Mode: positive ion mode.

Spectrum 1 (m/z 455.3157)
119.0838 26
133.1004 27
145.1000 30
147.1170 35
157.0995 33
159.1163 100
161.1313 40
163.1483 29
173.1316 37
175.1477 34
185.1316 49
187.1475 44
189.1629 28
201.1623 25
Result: Ion formula C29H43O4+; adduct and structure open. (p = 0.99). Elutes at 5.2 min.
Peaks:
  201.1623: C15H21+
  189.1629: C14H21+
  187.1475: C14H19+
  185.1316: C14H17+
  175.1477: C13H19+
  173.1316: C13H17+
  161.1313: C12H17+
  159.1163: C12H15+
  157.0995: C12H13+
  145.1000: C11H13+
  133.1004: C10H13+

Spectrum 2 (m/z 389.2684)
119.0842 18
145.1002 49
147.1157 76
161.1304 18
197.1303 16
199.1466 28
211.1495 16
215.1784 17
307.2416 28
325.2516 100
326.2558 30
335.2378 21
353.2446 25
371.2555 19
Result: Ion formula C24H37O4+; adduct and structure open. Likely class: Steroids and steroid derivatives. (p = 1.00). Elutes at 5.7 min.
Peaks:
  371.2555: C24H35O3+ (loss of H2O)
  353.2446: C24H33O2+ (loss of 2 H2O)
  325.2516: C23H33O+ (loss of CH2O2 + H2O)
  307.2416: C23H31+ (loss of CH6O4)
  215.1784: C16H23+
  199.1466: C15H19+
  147.1157: C11H15+
  145.1002: C11H13+
  119.0842: C9H11+

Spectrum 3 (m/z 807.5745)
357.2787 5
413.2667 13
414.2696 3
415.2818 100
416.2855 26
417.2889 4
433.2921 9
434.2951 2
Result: Ion formula C48H80NaO8+; adduct and structure open. Likely class: Steroids and steroid derivatives. (p = 1.00). Elutes at 6.0 min.
Peaks:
  433.2921: C26H41O5+
  415.2818: C26H39O4+
  413.2667: C26H37O4+

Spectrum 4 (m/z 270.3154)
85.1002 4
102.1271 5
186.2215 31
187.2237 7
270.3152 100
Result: Ion formula C18H40N+; adduct and structure open. Likely class: Organonitrogen compounds. (p = 1.00). Elutes at 6.1 min.
Peaks:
  270.3152: C18H40N+ precursor
  186.2215: C12H28N+ (loss of C6H12)
  102.1271: C6H16N+
  85.1002: C6H13+

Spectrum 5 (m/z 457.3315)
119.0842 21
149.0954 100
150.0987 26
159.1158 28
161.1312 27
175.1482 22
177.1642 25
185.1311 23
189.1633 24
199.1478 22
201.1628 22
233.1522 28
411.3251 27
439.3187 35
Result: Ion formula C29H45O4+; adduct and structure open. (p = 0.99). Elutes at 6.3 min.
Peaks:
  439.3187: C29H43O3+ (loss of H2O)
  411.3251: C28H43O2+ (loss of CH2O2)
  233.1522: C15H21O2+
  201.1628: C15H21+
  199.1478: C15H19+
  189.1633: C14H21+
  185.1311: C14H17+
  161.1312: C12H17+
  159.1158: C12H15+
  149.0954: C10H13O+
  119.0842: C9H11+

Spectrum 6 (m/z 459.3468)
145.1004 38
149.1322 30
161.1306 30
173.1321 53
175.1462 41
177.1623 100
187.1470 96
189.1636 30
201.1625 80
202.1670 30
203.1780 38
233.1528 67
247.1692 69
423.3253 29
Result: C29H47O4+; most likely C29H46O4 as [M+H]+. No structure assigned. (p = 0.99). Elutes at 6.7 min.
Peaks:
  233.1528: C15H21O2+
  203.1780: C15H23+
  201.1625: C15H21+
  189.1636: C14H21+
  187.1470: C14H19+
  177.1623: C13H21+
  175.1462: C13H19+
  173.1321: C13H17+
  149.1322: C11H17+
  145.1004: C11H13+

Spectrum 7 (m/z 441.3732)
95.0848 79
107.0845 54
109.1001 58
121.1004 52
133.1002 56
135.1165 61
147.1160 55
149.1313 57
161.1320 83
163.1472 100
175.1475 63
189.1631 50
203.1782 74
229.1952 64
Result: Ion formula C30H49O2+; adduct and structure open. Likely class: Prenol lipids. (p = 1.00). Elutes at 7.3 min.
Peaks:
  203.1782: C15H23+
  189.1631: C14H21+
  175.1475: C13H19+
  163.1472: C12H19+
  161.1320: C12H17+
  149.1313: C11H17+
  147.1160: C11H15+
  135.1165: C10H15+
  133.1002: C10H13+
  121.1004: C9H13+
  109.1001: C8H13+
  107.0845: C8H11+
  95.0848: C7H11+

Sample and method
Species: Mus musculus
Mass spectrometer: maXis
Genotype: ChAT-Cre
Extract: 50% methanol
Material: fecal pellet
Treatment: control (no stimulation)
Time: pre-injection day 1
Latitude and longitude as deposited: 34.15 N, 118.14 W
Method: C18 UHPLC maXis positive
Dataset: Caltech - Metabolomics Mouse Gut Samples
